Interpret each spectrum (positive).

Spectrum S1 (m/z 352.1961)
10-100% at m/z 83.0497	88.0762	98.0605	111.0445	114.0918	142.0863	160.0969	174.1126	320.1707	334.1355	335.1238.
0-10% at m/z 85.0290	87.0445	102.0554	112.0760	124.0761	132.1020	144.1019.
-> Likely formula C15H29NO8 ([M+H]+, ion C15H30NO8+). Likely class: Organooxygen compounds. Confidence 0.95. Eluted at 2.5 min.
Assigned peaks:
83.0497 C5H7O+
85.0290 C4H5O2+
87.0445 C4H7O2+
88.0762 C4H10NO+
98.0605 C5H8NO+
102.0554 C4H8NO2+
111.0445 C6H7O2+
112.0760 C6H10NO+
114.0918 C6H12NO+
124.0761 C7H10NO+
132.1020 C6H14NO2+
142.0863 C7H12NO2+
144.1019 C7H14NO2+
160.0969 C7H14NO3+
174.1126 C8H16NO3+
320.1707 C14H26NO7+

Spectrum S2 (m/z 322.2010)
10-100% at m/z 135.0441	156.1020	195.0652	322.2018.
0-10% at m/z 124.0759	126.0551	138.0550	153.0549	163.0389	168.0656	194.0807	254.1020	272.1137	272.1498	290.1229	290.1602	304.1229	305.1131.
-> The ion is C18H28NO4+. Confidence 0.97. Eluted at 2.5 min.
Assigned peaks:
124.0759 C7H10NO+
126.0551 C6H8NO2+
135.0441 C8H7O2+
138.0550 C7H8NO2+
153.0549 C8H9O3+
156.1020 C8H14NO2+
163.0389 C9H7O3+
168.0656 C8H10NO3+
194.0807 C10H12NO3+
195.0652 C10H11O4+
322.2018 C18H28NO4+ precursor

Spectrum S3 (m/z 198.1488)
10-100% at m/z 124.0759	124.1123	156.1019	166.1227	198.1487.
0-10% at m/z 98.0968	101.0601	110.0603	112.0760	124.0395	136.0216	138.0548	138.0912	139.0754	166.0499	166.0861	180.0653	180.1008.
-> The ion is C11H20NO2+. Confidence 1.00. Eluted at 2.6 min.
Assigned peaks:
98.0968 C6H12N+
101.0601 C5H9O2+
110.0603 C6H8NO+
112.0760 C6H10NO+
124.0759 C7H10NO+
124.1123 C8H14N+
138.0912 C8H12NO+
139.0754 C8H11O2+
156.1019 C8H14NO2+
166.1227 C10H16NO+
198.1487 C11H20NO2+ precursor

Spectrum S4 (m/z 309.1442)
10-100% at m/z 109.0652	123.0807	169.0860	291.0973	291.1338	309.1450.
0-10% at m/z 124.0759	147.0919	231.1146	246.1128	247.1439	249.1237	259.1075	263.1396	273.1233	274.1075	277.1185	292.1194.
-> The ion is C15H21N2O5+. Confidence 0.99. Eluted at 2.6 min.
Assigned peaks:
109.0652 C7H9O+
124.0759 C7H10NO+
147.0919 C9H11N2+
169.0860 C9H13O3+
246.1128 C14H16NO3+
247.1439 C14H19N2O2+
249.1237 C13H17N2O3+
259.1075 C14H15N2O3+
263.1396 C14H19N2O3+
273.1233 C15H17N2O3+
274.1075 C15H16NO4+
277.1185 C14H17N2O4+
291.1338 C15H19N2O4+
309.1450 C15H21N2O5+ precursor

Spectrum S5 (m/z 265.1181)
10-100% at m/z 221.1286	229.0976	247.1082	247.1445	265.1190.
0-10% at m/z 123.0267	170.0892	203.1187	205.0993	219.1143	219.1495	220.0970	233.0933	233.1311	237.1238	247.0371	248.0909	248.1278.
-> The ion is C13H17N2O4+. Confidence 0.99. Eluted at 2.6 min.
Assigned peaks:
203.1187 C12H15N2O+
220.0970 C12H14NO3+
221.1286 C12H17N2O2+
229.0976 C13H13N2O2+
233.0933 C12H13N2O3+
237.1238 C12H17N2O3+
247.1082 C13H15N2O3+
265.1190 C13H17N2O4+ precursor

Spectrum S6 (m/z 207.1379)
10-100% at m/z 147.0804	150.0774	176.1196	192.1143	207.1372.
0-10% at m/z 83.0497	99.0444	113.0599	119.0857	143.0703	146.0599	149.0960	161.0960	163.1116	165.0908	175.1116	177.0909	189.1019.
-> The ion is C13H19O2+. Confidence 0.96. Eluted at 2.6 min.
Assigned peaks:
83.0497 C5H7O+
99.0444 C5H7O2+
113.0599 C6H9O2+
119.0857 C9H11+
147.0804 C10H11O+
149.0960 C10H13O+
161.0960 C11H13O+
163.1116 C11H15O+
165.0908 C10H13O2+
175.1116 C12H15O+
176.1196 C12H16O+•
177.0909 C11H13O2+
192.1143 C12H16O2+•
207.1372 C13H19O2+ precursor

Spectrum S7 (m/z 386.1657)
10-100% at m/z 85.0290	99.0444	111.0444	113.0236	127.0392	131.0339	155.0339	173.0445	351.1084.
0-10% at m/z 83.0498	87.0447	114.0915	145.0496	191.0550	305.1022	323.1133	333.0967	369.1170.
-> Likely formula C14H24O11 ([M+NH4]+, ion C14H28NO11+). Likely class: Organooxygen compounds. Confidence 0.97. Eluted at 2.6 min.
Assigned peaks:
83.0498 C5H7O+
85.0290 C4H5O2+
87.0447 C4H7O2+
99.0444 C5H7O2+
111.0444 C6H7O2+
113.0236 C5H5O3+
127.0392 C6H7O3+
131.0339 C5H7O4+
145.0496 C6H9O4+
155.0339 C7H7O4+
173.0445 C7H9O5+
191.0550 C7H11O6+

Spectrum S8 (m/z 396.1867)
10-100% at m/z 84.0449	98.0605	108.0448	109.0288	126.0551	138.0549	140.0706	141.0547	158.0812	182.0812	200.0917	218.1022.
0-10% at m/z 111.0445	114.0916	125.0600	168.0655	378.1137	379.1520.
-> Likely formula C16H29NO10 ([M+H]+, ion C16H30NO10+). Likely class: Organooxygen compounds. Confidence 0.96. Eluted at 2.7 min.
Assigned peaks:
84.0449 C4H6NO+
98.0605 C5H8NO+
108.0448 C6H6NO+
109.0288 C6H5O2+
111.0445 C6H7O2+
114.0916 C6H12NO+
125.0600 C7H9O2+
126.0551 C6H8NO2+
138.0549 C7H8NO2+
140.0706 C7H10NO2+
141.0547 C7H9O3+
158.0812 C7H12NO3+
168.0655 C8H10NO3+
182.0812 C9H12NO3+
200.0917 C9H14NO4+
218.1022 C9H16NO5+

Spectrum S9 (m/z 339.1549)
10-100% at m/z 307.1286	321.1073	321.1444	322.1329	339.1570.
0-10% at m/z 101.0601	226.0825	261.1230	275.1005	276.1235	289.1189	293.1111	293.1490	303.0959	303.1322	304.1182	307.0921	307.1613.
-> The ion is C16H23N2O6+. Confidence 0.99. Eluted at 2.7 min.
Assigned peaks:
101.0601 C5H9O2+
261.1230 C14H17N2O3+
276.1235 C15H18NO4+
289.1189 C15H17N2O4+
293.1490 C15H21N2O4+
304.1182 C16H18NO5+
307.1286 C15H19N2O5+
321.1444 C16H21N2O5+
339.1570 C16H23N2O6+ precursor

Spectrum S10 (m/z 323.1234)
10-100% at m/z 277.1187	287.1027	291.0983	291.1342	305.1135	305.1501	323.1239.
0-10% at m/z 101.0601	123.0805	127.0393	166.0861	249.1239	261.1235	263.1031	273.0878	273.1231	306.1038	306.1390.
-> The ion is C15H19N2O6+. Confidence 0.99. Eluted at 2.8 min.
Assigned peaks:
101.0601 C5H9O2+
127.0393 C6H7O3+
166.0861 C9H12NO2+
249.1239 C13H17N2O3+
261.1235 C14H17N2O3+
263.1031 C13H15N2O4+
273.0878 C14H13N2O4+
277.1187 C14H17N2O4+
287.1027 C15H15N2O4+
291.0983 C14H15N2O5+
305.1135 C15H17N2O5+
323.1239 C15H19N2O6+ precursor

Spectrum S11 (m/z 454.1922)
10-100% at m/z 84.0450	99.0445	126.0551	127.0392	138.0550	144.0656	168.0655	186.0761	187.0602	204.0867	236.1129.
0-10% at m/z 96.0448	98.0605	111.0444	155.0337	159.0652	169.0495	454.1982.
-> Likely formula C18H31NO12 ([M+H]+, ion C18H32NO12+). Likely class: Organooxygen compounds. Confidence 0.99. Eluted at 2.9 min.
Assigned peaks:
84.0450 C4H6NO+
96.0448 C5H6NO+
98.0605 C5H8NO+
99.0445 C5H7O2+
111.0444 C6H7O2+
126.0551 C6H8NO2+
127.0392 C6H7O3+
138.0550 C7H8NO2+
144.0656 C6H10NO3+
155.0337 C7H7O4+
159.0652 C7H11O4+
168.0655 C8H10NO3+
169.0495 C8H9O4+
186.0761 C8H12NO4+
187.0602 C8H11O5+
204.0867 C8H14NO5+
236.1129 C9H18NO6+

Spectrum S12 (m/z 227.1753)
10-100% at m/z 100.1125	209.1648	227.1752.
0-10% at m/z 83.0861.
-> The ion is C12H23N2O2+. Confidence 1.00. Eluted at 2.9 min.
Assigned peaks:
83.0861 C6H11+
100.1125 C6H14N+
209.1648 C12H21N2O+
227.1752 C12H23N2O2+ precursor

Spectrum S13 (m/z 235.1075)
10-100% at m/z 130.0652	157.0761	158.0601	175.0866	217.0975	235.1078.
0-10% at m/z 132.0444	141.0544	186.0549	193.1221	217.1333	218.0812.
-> The ion is C12H15N2O3+. Confidence 1.00. Eluted at 2.9 min.
Assigned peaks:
130.0652 C9H8N+
132.0444 C8H6NO+
157.0761 C10H9N2+
158.0601 C10H8NO+
175.0866 C10H11N2O+
217.0975 C12H13N2O2+
218.0812 C12H12NO3+
235.1078 C12H15N2O3+ precursor

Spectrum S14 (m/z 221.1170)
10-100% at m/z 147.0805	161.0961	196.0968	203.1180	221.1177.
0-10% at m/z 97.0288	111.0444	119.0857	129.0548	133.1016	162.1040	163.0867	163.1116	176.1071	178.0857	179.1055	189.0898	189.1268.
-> The ion is C13H17O3+. Confidence 1.00. Eluted at 2.9 min.
Assigned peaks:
97.0288 C5H5O2+
111.0444 C6H7O2+
119.0857 C9H11+
129.0548 C6H9O3+
147.0805 C10H11O+
161.0961 C11H13O+
163.1116 C11H15O+
221.1177 C13H17O3+ precursor

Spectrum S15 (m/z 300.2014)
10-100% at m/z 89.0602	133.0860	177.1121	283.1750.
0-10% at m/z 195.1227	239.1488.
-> [M+NH4]+ of C12H26O7: Hexaethylene glycol, OCCOCCOCCOCCOCCOCCO. Likely class: Organooxygen compounds. Confidence 0.95. Eluted at 2.9 min.
Assigned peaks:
89.0602 C4H9O2+
283.1750 C12H27O7+
Candidates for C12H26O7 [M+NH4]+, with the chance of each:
Hexaethylene glycol, OCCOCCOCCOCCOCCOCCO: 0.95
not listed: 0.05

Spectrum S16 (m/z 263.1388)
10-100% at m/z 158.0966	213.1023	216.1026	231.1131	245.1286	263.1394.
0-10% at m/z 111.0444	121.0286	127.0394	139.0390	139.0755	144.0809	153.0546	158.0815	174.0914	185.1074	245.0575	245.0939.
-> The ion is C14H19N2O3+. Confidence 1.00. Eluted at 2.9 min.
Assigned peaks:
111.0444 C6H7O2+
121.0286 C7H5O2+
127.0394 C6H7O3+
139.0390 C7H7O3+
139.0755 C8H11O2+
144.0809 C10H10N+
153.0546 C8H9O3+
158.0815 C7H12NO3+
158.0966 C11H12N+
174.0914 C11H12NO+
185.1074 C12H13N2+
213.1023 C13H13N2O+
216.1026 C13H14NO2+
231.1131 C13H15N2O2+
245.1286 C14H17N2O2+
263.1394 C14H19N2O3+ precursor

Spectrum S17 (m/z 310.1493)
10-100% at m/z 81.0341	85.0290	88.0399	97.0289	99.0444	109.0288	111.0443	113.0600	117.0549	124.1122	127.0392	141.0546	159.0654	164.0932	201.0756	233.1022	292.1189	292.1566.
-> Likely formula C12H20O8 ([M+NH4]+, ion C12H24NO8+). Confidence 0.93. Eluted at 3.0 min.
Assigned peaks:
81.0341 C5H5O+
85.0290 C4H5O2+
97.0289 C5H5O2+
99.0444 C5H7O2+
109.0288 C6H5O2+
111.0443 C6H7O2+
113.0600 C6H9O2+
117.0549 C5H9O3+
127.0392 C6H7O3+
141.0546 C7H9O3+
159.0654 C7H11O4+
201.0756 C9H13O5+
233.1022 C10H17O6+

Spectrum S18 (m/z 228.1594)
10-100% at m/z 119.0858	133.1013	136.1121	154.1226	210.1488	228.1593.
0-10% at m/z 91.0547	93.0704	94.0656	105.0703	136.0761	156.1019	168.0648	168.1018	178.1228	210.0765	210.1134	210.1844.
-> Likely formula C12H21NO3 ([M+H]+, ion C12H22NO3+). Confidence 0.95. Eluted at 3.0 min.
Assigned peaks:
91.0547 C7H7+
93.0704 C7H9+
94.0656 C6H8N+
105.0703 C8H9+
119.0858 C9H11+
136.1121 C9H14N+
154.1226 C9H16NO+
156.1019 C8H14NO2+
168.1018 C9H14NO2+
178.1228 C11H16NO+
210.1488 C12H20NO2+
228.1593 C12H22NO3+ precursor

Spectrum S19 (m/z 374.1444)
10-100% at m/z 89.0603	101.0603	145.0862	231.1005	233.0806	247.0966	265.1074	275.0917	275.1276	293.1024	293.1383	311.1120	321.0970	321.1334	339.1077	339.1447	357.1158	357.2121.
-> Likely formula C16H20O9 ([M+NH4]+, ion C16H24NO9+). Confidence 0.98. Eluted at 3.0 min.
Assigned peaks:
89.0603 C4H9O2+
101.0603 C5H9O2+
145.0862 C7H13O3+
233.0806 C13H13O4+
247.0966 C14H15O4+
265.1074 C14H17O5+
275.0917 C15H15O5+
293.1024 C15H17O6+
311.1120 C15H19O7+
321.0970 C16H17O7+
339.1077 C16H19O8+

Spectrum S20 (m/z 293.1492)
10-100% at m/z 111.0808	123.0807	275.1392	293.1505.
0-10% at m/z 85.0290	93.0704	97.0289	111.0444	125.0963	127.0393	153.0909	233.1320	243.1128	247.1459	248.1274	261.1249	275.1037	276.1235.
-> The ion is C15H21N2O4+. Confidence 0.99. Eluted at 3.0 min.
Assigned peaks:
85.0290 C4H5O2+
93.0704 C7H9+
97.0289 C5H5O2+
111.0444 C6H7O2+
111.0808 C7H11O+
125.0963 C8H13O+
127.0393 C6H7O3+
153.0909 C9H13O2+
243.1128 C14H15N2O2+
248.1274 C14H18NO3+
275.1392 C15H19N2O3+
276.1235 C15H18NO4+
293.1505 C15H21N2O4+ precursor

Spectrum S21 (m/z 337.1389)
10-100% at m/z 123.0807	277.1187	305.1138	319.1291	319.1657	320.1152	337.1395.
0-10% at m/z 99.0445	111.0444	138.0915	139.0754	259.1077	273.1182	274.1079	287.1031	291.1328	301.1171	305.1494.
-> Best ion formula, uncertain: C16H21N2O6+. Confidence 0.81. Eluted at 3.0 min.
Assigned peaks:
99.0445 C5H7O2+
111.0444 C6H7O2+
138.0915 C8H12NO+
139.0754 C8H11O2+
259.1077 C14H15N2O3+
274.1079 C15H16NO4+
277.1187 C14H17N2O4+
287.1031 C15H15N2O4+
305.1138 C15H17N2O5+
319.1291 C16H19N2O5+
337.1395 C16H21N2O6+ precursor

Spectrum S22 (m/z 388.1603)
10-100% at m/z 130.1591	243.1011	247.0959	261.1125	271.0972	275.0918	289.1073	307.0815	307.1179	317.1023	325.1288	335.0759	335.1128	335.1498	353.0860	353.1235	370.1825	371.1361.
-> The ion is C17H26NO9+. Confidence 1.00. Eluted at 3.0 min.
Assigned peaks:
243.1011 C15H15O3+
247.0959 C14H15O4+
261.1125 C15H17O4+
271.0972 C16H15O4+
275.0918 C15H15O5+
289.1073 C16H17O5+
307.0815 C15H15O7+
307.1179 C16H19O6+
317.1023 C17H17O6+
325.1288 C16H21O7+
335.1128 C17H19O7+
353.1235 C17H21O8+

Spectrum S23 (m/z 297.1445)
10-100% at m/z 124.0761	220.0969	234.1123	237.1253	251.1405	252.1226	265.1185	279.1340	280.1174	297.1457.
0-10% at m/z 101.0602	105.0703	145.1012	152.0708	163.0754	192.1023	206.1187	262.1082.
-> The ion is C14H21N2O5+. Confidence 0.98. Eluted at 3.1 min.
Assigned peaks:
101.0602 C5H9O2+
105.0703 C8H9+
124.0761 C7H10NO+
145.1012 C11H13+
152.0708 C8H10NO2+
163.0754 C10H11O2+
192.1023 C11H14NO2+
206.1187 C12H16NO2+
220.0969 C12H14NO3+
234.1123 C13H16NO3+
252.1226 C13H18NO4+
262.1082 C14H16NO4+
265.1185 C13H17N2O4+
279.1340 C14H19N2O4+
280.1174 C14H18NO5+
297.1457 C14H21N2O5+ precursor

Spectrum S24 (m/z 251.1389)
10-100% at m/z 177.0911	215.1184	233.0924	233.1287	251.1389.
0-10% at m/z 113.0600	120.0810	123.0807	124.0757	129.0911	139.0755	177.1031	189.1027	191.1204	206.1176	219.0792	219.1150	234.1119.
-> The ion is C13H19N2O3+. Confidence 0.99. Eluted at 3.1 min.
Assigned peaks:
113.0600 C6H9O2+
120.0810 C8H10N+
124.0757 C7H10NO+
129.0911 C7H13O2+
139.0755 C8H11O2+
177.0911 C11H13O2+
177.1031 C10H13N2O+
189.1027 C11H13N2O+
206.1176 C12H16NO2+
215.1184 C13H15N2O+
233.1287 C13H17N2O2+
234.1119 C13H16NO3+
251.1389 C13H19N2O3+ precursor

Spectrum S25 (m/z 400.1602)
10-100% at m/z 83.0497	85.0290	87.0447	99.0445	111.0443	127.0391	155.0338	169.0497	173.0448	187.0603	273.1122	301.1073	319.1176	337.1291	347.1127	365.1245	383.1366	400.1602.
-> The ion is C18H26NO9+. Confidence 1.00. Eluted at 3.1 min.
Assigned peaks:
83.0497 C5H7O+
85.0290 C4H5O2+
87.0447 C4H7O2+
99.0445 C5H7O2+
111.0443 C6H7O2+
127.0391 C6H7O3+
155.0338 C7H7O4+
169.0497 C8H9O4+
173.0448 C7H9O5+
187.0603 C8H11O5+
273.1122 C16H17O4+
301.1073 C17H17O5+
319.1176 C17H19O6+
337.1291 C17H21O7+
347.1127 C18H19O7+
365.1245 C18H21O8+
400.1602 C18H26NO9+ precursor

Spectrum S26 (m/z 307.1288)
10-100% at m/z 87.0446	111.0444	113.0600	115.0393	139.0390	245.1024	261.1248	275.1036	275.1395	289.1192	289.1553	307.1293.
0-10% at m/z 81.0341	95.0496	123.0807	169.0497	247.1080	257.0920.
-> The ion is C15H19N2O5+. Confidence 0.99. Eluted at 3.1 min.
Assigned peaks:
81.0341 C5H5O+
87.0446 C4H7O2+
95.0496 C6H7O+
111.0444 C6H7O2+
113.0600 C6H9O2+
115.0393 C5H7O3+
139.0390 C7H7O3+
169.0497 C8H9O4+
247.1080 C13H15N2O3+
257.0920 C14H13N2O3+
275.1036 C14H15N2O4+
289.1192 C15H17N2O4+
307.1293 C15H19N2O5+ precursor

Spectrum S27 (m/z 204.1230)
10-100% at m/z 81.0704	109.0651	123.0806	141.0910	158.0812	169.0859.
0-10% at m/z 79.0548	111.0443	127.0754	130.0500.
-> The ion is C9H18NO4+. Likely class: Lactones. Confidence 1.00. Eluted at 3.1 min.
Assigned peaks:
81.0704 C6H9+
109.0651 C7H9O+
111.0443 C6H7O2+
127.0754 C7H11O2+
141.0910 C8H13O2+
158.0812 C7H12NO3+
169.0859 C9H13O3+

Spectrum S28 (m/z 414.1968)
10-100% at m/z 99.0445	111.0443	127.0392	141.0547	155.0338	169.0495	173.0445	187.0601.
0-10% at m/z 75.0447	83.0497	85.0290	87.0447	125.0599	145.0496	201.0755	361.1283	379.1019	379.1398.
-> Likely formula C16H28O11 ([M+NH4]+, ion C16H32NO11+). Likely class: Organooxygen compounds. Confidence 0.95. Eluted at 3.1 min.
Assigned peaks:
83.0497 C5H7O+
85.0290 C4H5O2+
87.0447 C4H7O2+
99.0445 C5H7O2+
111.0443 C6H7O2+
125.0599 C7H9O2+
127.0392 C6H7O3+
141.0547 C7H9O3+
145.0496 C6H9O4+
155.0338 C7H7O4+
169.0495 C8H9O4+
173.0445 C7H9O5+
187.0601 C8H11O5+
201.0755 C9H13O5+

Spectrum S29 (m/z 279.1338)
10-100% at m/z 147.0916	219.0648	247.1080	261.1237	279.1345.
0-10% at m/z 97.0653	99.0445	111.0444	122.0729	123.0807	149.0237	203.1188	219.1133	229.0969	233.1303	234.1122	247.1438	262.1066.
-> The ion is C14H19N2O4+. Confidence 0.97. Eluted at 3.1 min.
Assigned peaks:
97.0653 C6H9O+
99.0445 C5H7O2+
111.0444 C6H7O2+
122.0729 C8H10O+•
147.0916 C9H11N2+
149.0237 C8H5O3+
203.1188 C12H15N2O+
219.0648 C12H11O4+
219.1133 C12H15N2O2+
229.0969 C13H13N2O2+
234.1122 C13H16NO3+
247.1080 C13H15N2O3+
261.1237 C14H17N2O3+
279.1345 C14H19N2O4+ precursor

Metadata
Source given for the study: environmental samples
Acquired on: Q Exactive
Extract: solid-phase extraction, PPL cartridge
Setting: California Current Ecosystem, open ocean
Material: seawater dissolved organic matter
Data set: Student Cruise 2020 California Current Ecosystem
